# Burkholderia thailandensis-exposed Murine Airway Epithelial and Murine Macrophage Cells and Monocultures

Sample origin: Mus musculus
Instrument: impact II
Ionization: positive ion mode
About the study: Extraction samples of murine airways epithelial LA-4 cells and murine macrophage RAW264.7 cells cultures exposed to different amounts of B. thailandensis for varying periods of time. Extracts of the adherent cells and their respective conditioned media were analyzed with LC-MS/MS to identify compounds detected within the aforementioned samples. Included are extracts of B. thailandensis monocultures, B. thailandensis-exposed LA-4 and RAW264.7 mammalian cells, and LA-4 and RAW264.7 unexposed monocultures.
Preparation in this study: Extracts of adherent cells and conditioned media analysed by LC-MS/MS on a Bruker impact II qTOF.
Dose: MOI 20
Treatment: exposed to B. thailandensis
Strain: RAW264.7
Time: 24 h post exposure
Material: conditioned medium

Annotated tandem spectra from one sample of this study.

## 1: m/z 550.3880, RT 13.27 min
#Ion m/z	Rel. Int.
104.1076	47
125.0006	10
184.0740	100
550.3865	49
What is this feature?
[M+H]+ of LPC 20:1, C28H56NO7P.
Peak assignments: 104.1076 C5H14NO+; 125.0006 C2H6O4P+; 184.0740 C5H15NO4P+; 550.3865 C28H57NO7P+ precursor

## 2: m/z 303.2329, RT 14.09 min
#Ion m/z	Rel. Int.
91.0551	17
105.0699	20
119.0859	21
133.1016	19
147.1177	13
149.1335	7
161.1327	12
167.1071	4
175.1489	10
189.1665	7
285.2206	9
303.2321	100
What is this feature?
Ion formula C20H31O2+; adduct and structure open.
Peak assignments: 91.0551 C7H7+; 105.0699 C8H9+; 119.0859 C9H11+; 133.1016 C10H13+; 147.1177 C11H15+; 149.1335 C11H17+; 161.1327 C12H17+; 167.1071 C10H15O2+; 175.1489 C13H19+; 303.2321 C20H31O2+ precursor

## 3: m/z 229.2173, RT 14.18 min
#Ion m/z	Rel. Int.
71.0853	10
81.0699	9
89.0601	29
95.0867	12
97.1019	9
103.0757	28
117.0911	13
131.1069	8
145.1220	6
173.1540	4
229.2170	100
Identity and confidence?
Ion formula C14H29O2+; adduct and structure open. Class: Fatty Acyls.
Peak assignments: 71.0853 C5H11+; 81.0699 C6H9+; 95.0867 C7H11+; 97.1019 C7H13+; 103.0757 C5H11O2+; 117.0911 C6H13O2+; 131.1069 C7H15O2+ (C7H14 lost); 145.1220 C8H17O2+ (C6H12 lost); 173.1540 C10H21O2+ (C4H8 lost); 229.2170 C14H29O2+ precursor

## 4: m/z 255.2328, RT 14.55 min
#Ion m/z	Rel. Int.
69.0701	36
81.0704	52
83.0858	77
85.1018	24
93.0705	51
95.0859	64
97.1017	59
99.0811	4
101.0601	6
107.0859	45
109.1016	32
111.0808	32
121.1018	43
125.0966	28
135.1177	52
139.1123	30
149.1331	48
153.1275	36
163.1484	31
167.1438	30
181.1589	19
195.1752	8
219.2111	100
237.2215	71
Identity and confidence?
Ion formula C16H31O2+; adduct and structure open.
Peak assignments: 69.0701 C5H9+; 81.0704 C6H9+; 83.0858 C6H11+; 85.1018 C6H13+; 93.0705 C7H9+; 95.0859 C7H11+; 97.1017 C7H13+; 99.0811 C6H11O+; 101.0601 C5H9O2+; 107.0859 C8H11+; 109.1016 C8H13+; 111.0808 C7H11O+; 121.1018 C9H13+; 125.0966 C8H13O+; 135.1177 C10H15+; 139.1123 C9H15O+; 153.1275 C10H17O+; 167.1438 C11H19O+ (C5H12O lost); 181.1589 C12H21O+ (C4H10O lost); 195.1752 C13H23O+ (C3H8O lost); 219.2111 C16H27+ (2 H2O lost); 237.2215 C16H29O+ (H2O lost)

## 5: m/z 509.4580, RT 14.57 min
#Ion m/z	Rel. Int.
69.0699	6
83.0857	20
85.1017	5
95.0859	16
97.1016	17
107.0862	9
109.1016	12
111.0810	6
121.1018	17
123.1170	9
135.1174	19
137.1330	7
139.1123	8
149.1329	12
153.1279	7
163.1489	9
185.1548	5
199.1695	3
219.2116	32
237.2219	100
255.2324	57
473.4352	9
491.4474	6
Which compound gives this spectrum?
Ion formula C32H61O4+; adduct and structure open.
Peak assignments: 69.0699 C5H9+; 83.0857 C6H11+; 85.1017 C6H13+; 95.0859 C7H11+; 97.1016 C7H13+; 107.0862 C8H11+; 109.1016 C8H13+; 111.0810 C7H11O+; 121.1018 C9H13+; 123.1170 C9H15+; 135.1174 C10H15+; 137.1330 C10H17+; 139.1123 C9H15O+; 149.1329 C11H17+; 153.1279 C10H17O+; 163.1489 C12H19+; 185.1548 C11H21O2+; 219.2116 C16H27+; 237.2219 C16H29O+; 255.2324 C16H31O2+; 473.4352 C32H57O2+ (2 H2O lost); 491.4474 C32H59O3+ (H2O lost)

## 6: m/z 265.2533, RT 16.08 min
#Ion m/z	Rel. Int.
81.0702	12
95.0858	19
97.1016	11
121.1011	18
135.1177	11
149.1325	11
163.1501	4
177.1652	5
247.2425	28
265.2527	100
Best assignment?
Ion formula C18H33O+; adduct and structure open. Class: Fatty Acyls.
Peak assignments: 81.0702 C6H9+; 95.0858 C7H11+; 97.1016 C7H13+; 121.1011 C9H13+; 135.1177 C10H15+; 149.1325 C11H17+; 177.1652 C13H21+ (C5H12O lost); 247.2425 C18H31+ (H2O lost); 265.2527 C18H33O+ precursor

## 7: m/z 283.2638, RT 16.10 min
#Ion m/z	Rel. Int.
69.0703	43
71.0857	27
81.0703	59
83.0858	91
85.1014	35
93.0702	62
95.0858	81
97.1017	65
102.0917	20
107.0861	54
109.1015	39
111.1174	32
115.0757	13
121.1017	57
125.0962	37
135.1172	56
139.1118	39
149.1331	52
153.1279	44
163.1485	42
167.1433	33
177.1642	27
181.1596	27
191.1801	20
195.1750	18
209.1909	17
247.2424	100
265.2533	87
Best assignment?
Ion formula C18H35O2+; adduct and structure open.
Peak assignments: 69.0703 C5H9+; 71.0857 C5H11+; 81.0703 C6H9+; 83.0858 C6H11+; 85.1014 C6H13+; 93.0702 C7H9+; 95.0858 C7H11+; 97.1017 C7H13+; 107.0861 C8H11+; 109.1015 C8H13+; 111.1174 C8H15+; 115.0757 C6H11O2+; 121.1017 C9H13+; 125.0962 C8H13O+; 135.1172 C10H15+; 139.1118 C9H15O+; 149.1331 C11H17+; 153.1279 C10H17O+; 167.1433 C11H19O+; 181.1596 C12H21O+; 195.1750 C13H23O+ (C5H12O lost); 209.1909 C14H25O+ (C4H10O lost); 247.2424 C18H31+ (2 H2O lost); 265.2533 C18H33O+ (H2O lost)

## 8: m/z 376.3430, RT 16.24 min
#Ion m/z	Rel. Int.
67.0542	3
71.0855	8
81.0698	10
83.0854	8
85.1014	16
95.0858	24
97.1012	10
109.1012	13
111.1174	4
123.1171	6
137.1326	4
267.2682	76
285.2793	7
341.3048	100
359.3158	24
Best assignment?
Tentative: MG 18:0 (C21H42O4, [M+NH4]+). (monoacylglycerol).
Peak assignments: 71.0855 C5H11+; 81.0698 C6H9+; 83.0854 C6H11+; 85.1014 C6H13+; 95.0858 C7H11+; 97.1012 C7H13+; 109.1012 C8H13+; 123.1171 C9H15+; 285.2793 C18H37O2+ (C3H9NO2 lost); 341.3048 C21H41O3+ (H2O + NH3 lost)

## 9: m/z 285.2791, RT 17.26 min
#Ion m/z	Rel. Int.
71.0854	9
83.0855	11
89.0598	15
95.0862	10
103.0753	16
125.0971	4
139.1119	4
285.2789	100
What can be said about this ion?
Likely formula C18H36O2 ([M+H]+, ion C18H37O2+). Class: Fatty Acyls.
Peak assignments: 71.0854 C5H11+; 83.0855 C6H11+; 95.0862 C7H11+; 103.0753 C5H11O2+; 125.0971 C8H13O+; 139.1119 C9H15O+; 285.2789 C18H37O2+ precursor
Ranked candidates for C18H36O2 [M+H]+: 0.30 stearic acid, CCCCCCCCCCCCCCCCCC(=O)O; 0.08 ethyl hexadecanoate, CCCCCCCCCCCCCCCC(=O)OCC; 0.03 Butyl myristate, CCCCCCCCCCCCCC(=O)OCCCC; 0.59 not listed

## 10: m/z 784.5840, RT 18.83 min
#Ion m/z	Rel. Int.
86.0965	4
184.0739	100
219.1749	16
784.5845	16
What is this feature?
Likely formula C44H82NO8P ([M+H]+, ion C44H83NO8P+). Class: Glycerophospholipids.
Peak assignments: 184.0739 C5H15NO4P+; 219.1749 C15H23O+; 784.5845 C44H83NO8P+ precursor

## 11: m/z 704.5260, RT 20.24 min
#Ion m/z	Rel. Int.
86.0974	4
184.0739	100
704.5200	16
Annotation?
Ion formula C38H75NO8P+; adduct and structure open. Class: Glycerophospholipids.
Peak assignments: 86.0974 C5H12N+; 184.0739 C5H15NO4P+; 704.5200 C38H75NO8P+ precursor
